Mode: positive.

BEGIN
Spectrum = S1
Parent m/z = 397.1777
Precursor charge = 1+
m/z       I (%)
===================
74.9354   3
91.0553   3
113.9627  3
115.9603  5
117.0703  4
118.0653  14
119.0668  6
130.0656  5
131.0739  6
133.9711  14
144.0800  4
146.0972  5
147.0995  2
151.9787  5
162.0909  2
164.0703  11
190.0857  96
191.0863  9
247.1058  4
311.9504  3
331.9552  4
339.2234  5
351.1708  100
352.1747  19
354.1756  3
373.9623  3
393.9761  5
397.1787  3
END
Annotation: Level 3: C22H24N2O5 | [M+H]+ | Benazeprilat or isomer | C(=O)(O)C(CCc1ccccc1)NC1CCc2ccccc2N(CC(=O)O)C1=O. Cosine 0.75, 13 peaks. Retention 1.7 min.
Fragment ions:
- 117.0703: C9H9+
- 118.0653: C8H8N+
- 130.0656: C9H8N+
- 144.0800: C10H10N+
- 146.0972: C10H12N+
- 162.0909: C10H12NO+
- 164.0703: C9H10NO2+
- 190.0857: C11H12NO2+
- 351.1708: C21H23N2O3+ (CH2O2 lost)
- 397.1787: precursor

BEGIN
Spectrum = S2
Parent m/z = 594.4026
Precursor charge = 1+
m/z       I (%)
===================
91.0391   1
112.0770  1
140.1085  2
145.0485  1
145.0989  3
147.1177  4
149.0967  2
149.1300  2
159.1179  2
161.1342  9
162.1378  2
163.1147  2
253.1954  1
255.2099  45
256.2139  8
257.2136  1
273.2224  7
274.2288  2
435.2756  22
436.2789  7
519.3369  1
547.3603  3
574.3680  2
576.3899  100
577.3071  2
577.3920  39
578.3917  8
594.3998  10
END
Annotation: Ion C33H56NO8+, likely [M+H]+ of C33H55NO8; structure open. Retention 1.8 min.
Fragment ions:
- 255.2099: C19H27+
- 273.2224: C19H29O+
- 435.2756: C25H39O6+ (C8H17NO2 lost)
- 576.3899: C33H54NO7+ (H2O lost)
- 594.3998: precursor
Possible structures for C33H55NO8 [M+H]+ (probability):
- CC1CNC2(OC3CC4C5CCC6CC(OC7OC(CO)C(O)C(O)C7O)CCC6(C)C5CCC4(C)C3C2C)C(O)C1 (in silico) 0.18
- something else 0.82

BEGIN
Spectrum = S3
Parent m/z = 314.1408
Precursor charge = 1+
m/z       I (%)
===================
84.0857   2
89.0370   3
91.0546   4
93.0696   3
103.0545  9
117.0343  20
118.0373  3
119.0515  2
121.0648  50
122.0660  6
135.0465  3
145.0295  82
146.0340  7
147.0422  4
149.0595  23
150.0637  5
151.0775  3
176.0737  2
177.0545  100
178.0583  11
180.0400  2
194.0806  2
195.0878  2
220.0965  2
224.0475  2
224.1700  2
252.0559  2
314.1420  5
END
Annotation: C18H19NO4, seen as [M+H]+. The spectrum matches feruloyltyramine, COc1cc(C=CC(=O)NCCc2ccc(O)cc2)ccc1O (MSI level 2). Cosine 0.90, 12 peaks. Retention 2.6 min.
Fragment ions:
- 91.0546: C7H7+ benzyl/tropylium
- 93.0696: C7H9+
- 103.0545: C8H7+
- 117.0343: C8H5O+ (C10H15NO3 lost)
- 121.0648: C8H9O+ (piece *CCc1ccc(O)cc1)
- 149.0595: C9H9O2+ (piece *C=Cc1ccc(O)c(OC)c1)
- 177.0545: C10H9O3+ feruloyl acylium
- 194.0806: C10H12NO3+ (piece *NC(=O)C=Cc1ccc(O)c(OC)c1)
- 314.1420: precursor

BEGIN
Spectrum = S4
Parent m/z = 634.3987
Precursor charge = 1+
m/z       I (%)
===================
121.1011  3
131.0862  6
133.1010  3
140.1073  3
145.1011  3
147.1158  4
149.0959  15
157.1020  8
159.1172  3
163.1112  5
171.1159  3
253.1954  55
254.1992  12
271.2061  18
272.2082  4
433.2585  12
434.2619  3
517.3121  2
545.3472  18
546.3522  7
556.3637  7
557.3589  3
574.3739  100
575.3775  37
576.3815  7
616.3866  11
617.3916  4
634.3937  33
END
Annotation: Ion C35H56NO9+, likely [M+H]+ of C35H55NO9; structure open. Retention 2.6 min.
Fragment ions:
- 131.0862: C10H11+
- 149.0959: C10H13O+
- 157.1020: C12H13+
- 163.1112: C11H15O+
- 253.1954: C19H25+
- 271.2061: C19H27O+
- 433.2585: C25H37O6+
- 545.3472: C32H49O7+ (C3H7NO2 lost)
- 556.3637: C33H50NO6+ (C2H6O3 lost)
- 574.3739: C33H52NO7+ (C2H4O2 lost)
- 616.3866: C35H54NO8+ (H2O lost)
- 634.3937: precursor
Possible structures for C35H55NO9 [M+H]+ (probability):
- CC(=O)OC1CC(C)CNC12OC1CC3C4CC=C5CC(OC6OC(CO)C(O)C(O)C6O)CCC5(C)C4CCC3(C)C1C2C (in silico) 0.19
- something else 0.81

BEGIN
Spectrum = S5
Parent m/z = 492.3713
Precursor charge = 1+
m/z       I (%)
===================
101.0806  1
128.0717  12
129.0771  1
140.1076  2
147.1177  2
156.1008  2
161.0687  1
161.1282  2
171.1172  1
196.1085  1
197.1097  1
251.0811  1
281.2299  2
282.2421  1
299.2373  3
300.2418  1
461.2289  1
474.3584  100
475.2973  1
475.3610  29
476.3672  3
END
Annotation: Ion C29H50NO5+, likely [M+H]+ of C29H49NO5; structure open. Likely class: Steroids and steroid derivatives. Retention 2.6 min.
Fragment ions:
- 128.0717: C6H10NO2+
- 474.3584: C29H48NO4+ (H2O lost)

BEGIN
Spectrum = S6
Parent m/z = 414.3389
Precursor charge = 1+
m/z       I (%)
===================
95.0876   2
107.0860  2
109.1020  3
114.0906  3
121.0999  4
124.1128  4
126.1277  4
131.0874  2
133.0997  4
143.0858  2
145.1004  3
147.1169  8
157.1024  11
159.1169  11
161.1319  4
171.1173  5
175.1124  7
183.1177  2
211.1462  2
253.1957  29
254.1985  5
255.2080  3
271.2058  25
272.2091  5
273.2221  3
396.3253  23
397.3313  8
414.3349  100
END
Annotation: [M+H]+ of C27H43NO2. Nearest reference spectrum Solasodine, CC1CCC2(NC1)OC1CC3C4CC=C5CC(O)CCC5(C)C4CCC3(C)C1C2C; the fit is partial, so an isomer is as likely. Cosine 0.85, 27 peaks. Retention 2.7 min.
Fragment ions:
- 107.0860: C8H11+
- 109.1020: C8H13+
- 114.0906: C6H12NO+
- 124.1128: C8H14N+
- 126.1277: C8H16N+
- 143.0858: C11H11+
- 145.1004: C11H13+
- 147.1169: C11H15+
- 159.1169: C12H15+
- 171.1173: C13H15+
- 175.1124: C12H15O+
- 253.1957: C19H25+ (C8H19NO2 lost)
- 271.2058: C19H27O+ (C8H17NO lost)
- 396.3253: C27H42NO+ (H2O lost)
- 414.3349: precursor

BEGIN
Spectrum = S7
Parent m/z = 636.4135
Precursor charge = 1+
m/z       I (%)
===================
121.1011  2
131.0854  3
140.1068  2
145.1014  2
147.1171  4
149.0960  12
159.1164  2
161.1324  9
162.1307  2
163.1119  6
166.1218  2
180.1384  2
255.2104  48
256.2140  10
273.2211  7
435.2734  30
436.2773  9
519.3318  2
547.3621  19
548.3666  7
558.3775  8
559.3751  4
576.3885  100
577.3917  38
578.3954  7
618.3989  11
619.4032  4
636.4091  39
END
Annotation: Ion C35H58NO9+, likely [M+H]+ of C35H57NO9; structure open. Retention 2.7 min.
Fragment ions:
- 149.0960: C10H13O+
- 161.1324: C12H17+
- 163.1119: C11H15O+
- 255.2104: C19H27+
- 273.2211: C19H29O+
- 435.2734: C25H39O6+
- 547.3621: C32H51O7+ (C3H7NO2 lost)
- 558.3775: C33H52NO6+ (C2H6O3 lost)
- 576.3885: C33H54NO7+ (C2H4O2 lost)
- 618.3989: C35H56NO8+ (H2O lost)
- 636.4091: precursor
Possible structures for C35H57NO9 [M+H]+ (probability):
- CC(=O)OC1CC(C)CNC12OC1CC3C4CCC5CC(OC6OC(CO)C(O)C(O)C6O)CCC5(C)C4CCC3(C)C1C2C (in silico) 0.19
- something else 0.81

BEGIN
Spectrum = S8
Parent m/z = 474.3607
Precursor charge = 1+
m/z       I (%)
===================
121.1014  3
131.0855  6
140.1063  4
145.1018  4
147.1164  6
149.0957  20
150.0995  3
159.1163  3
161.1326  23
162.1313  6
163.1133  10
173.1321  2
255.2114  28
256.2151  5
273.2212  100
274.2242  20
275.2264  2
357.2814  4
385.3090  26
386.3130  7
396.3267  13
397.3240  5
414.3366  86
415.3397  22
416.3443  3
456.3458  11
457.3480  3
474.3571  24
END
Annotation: Ion formula C29H48NO4+; adduct and structure open. Likely class: Steroids and steroid derivatives. Retention 2.7 min.
Fragment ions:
- 131.0855: C10H11+
- 140.1063: C8H14NO+
- 147.1164: C11H15+
- 149.0957: C10H13O+
- 161.1326: C12H17+
- 255.2114: C19H27+
- 273.2212: C19H29O+
- 385.3090: C26H41O2+ (C3H7NO2 lost)
- 396.3267: C27H42NO+ (C2H6O3 lost)
- 414.3366: C27H44NO2+ (C2H4O2 lost)
- 456.3458: C29H46NO3+ (H2O lost)
- 474.3571: precursor

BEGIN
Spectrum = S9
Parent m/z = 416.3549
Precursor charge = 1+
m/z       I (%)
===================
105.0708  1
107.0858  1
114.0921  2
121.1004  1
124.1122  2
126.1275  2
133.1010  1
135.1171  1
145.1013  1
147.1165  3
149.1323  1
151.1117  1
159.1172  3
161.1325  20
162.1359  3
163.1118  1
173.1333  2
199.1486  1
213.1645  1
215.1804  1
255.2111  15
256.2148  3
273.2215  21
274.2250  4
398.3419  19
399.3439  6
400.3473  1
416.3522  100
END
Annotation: Tentative: Tomatidine (C27H45NO2, [M+H]+), CC1CCC2(NC1)OC1CC3C4CCC5CC(O)CCC5(C)C4CCC3(C)C1C2C, or a close isomer. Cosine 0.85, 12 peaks. Retention 2.8 min.
Fragment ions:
- 107.0858: C8H11+
- 114.0921: C6H12NO+
- 124.1122: C8H14N+
- 126.1275: C8H16N+
- 135.1171: C10H15+
- 145.1013: C11H13+
- 147.1165: C11H15+
- 159.1172: C12H15+
- 161.1325: C12H17+
- 255.2111: C19H27+ (C8H19NO2 lost)
- 273.2215: C19H29O+ (C8H17NO lost)
- 398.3419: C27H44NO+ (H2O lost)
- 416.3522: precursor

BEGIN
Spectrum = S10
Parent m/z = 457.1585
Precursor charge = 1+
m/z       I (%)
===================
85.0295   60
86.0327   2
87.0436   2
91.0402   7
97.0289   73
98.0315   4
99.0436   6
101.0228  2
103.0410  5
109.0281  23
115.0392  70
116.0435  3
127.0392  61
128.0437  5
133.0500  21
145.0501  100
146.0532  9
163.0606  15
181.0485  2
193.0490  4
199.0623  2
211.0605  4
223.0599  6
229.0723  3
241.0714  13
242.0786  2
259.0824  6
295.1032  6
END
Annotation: Ion formula C17H29O14+; adduct and structure open. Retention 2.8 min.
Fragment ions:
- 97.0289: C5H5O2+
- 99.0436: C5H7O2+
- 109.0281: C6H5O2+
- 115.0392: C5H7O3+
- 127.0392: C6H7O3+
- 133.0500: C5H9O4+
- 145.0501: C6H9O4+
- 163.0606: C6H11O5+
- 193.0490: C10H9O4+
- 211.0605: C10H11O5+
- 223.0599: C11H11O5+
- 241.0714: C11H13O6+
- 259.0824: C11H15O7+ (C6H14O7 lost)
- 295.1032: C11H19O9+ (C6H10O5 lost)

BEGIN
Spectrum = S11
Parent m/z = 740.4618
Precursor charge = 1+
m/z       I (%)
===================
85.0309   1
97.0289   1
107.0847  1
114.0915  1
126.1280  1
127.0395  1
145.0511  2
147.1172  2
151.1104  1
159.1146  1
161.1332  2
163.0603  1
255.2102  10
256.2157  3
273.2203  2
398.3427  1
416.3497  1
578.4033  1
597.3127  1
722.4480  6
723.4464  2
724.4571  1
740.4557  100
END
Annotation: Ion C39H66NO12+, likely [M+H]+ of C39H65NO12; structure open. Retention 2.9 min.
Fragment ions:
- 97.0289: C5H5O2+
- 107.0847: C8H11+
- 114.0915: C6H12NO+
- 126.1280: C8H16N+
- 127.0395: C6H7O3+
- 147.1172: C11H15+
- 161.1332: C12H17+
- 163.0603: C6H11O5+
- 255.2102: C19H27+
- 273.2203: C19H29O+
- 398.3427: C27H44NO+
- 722.4480: C39H64NO11+ (H2O lost)
- 740.4557: precursor
Possible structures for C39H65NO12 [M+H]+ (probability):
- gamma-Tomatine, CC1CCC2(NC1)OC1CC3C4CCC5CC(OC6OC(CO)C(OC7OC(CO)C(O)C(O)C7O)C(O)C6O)CCC5(C)C4CCC3(C)C1C2C 0.30
- CC1CCC2(NC1)OC1CC3C4CCC5CC(OC6OC(CO)C(O)C(O)C6OC6OC(CO)C(O)C(O)C6O)CCC5(C)C4CCC3(C)C1C2C (in silico) 0.04
- something else 0.66

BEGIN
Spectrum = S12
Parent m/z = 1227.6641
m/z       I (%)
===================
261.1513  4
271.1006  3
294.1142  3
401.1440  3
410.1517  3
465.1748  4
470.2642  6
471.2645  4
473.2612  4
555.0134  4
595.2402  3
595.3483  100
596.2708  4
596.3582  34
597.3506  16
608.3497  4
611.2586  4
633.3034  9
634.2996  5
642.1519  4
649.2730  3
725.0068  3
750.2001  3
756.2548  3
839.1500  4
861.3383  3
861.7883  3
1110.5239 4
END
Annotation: No annotation. Retention 3.0 min.

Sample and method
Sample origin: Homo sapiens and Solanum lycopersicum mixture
Instrument: maXis
Preparation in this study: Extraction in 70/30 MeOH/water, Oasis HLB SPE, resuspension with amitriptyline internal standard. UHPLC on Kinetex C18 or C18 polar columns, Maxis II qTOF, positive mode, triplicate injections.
Run details: material: mixture of human serum (NIST SRM 1950), human fecal extracts and tomato seedling extract; serum percent: 0; extract: 70/30 methanol/water, SPE Oasis HLB
Title: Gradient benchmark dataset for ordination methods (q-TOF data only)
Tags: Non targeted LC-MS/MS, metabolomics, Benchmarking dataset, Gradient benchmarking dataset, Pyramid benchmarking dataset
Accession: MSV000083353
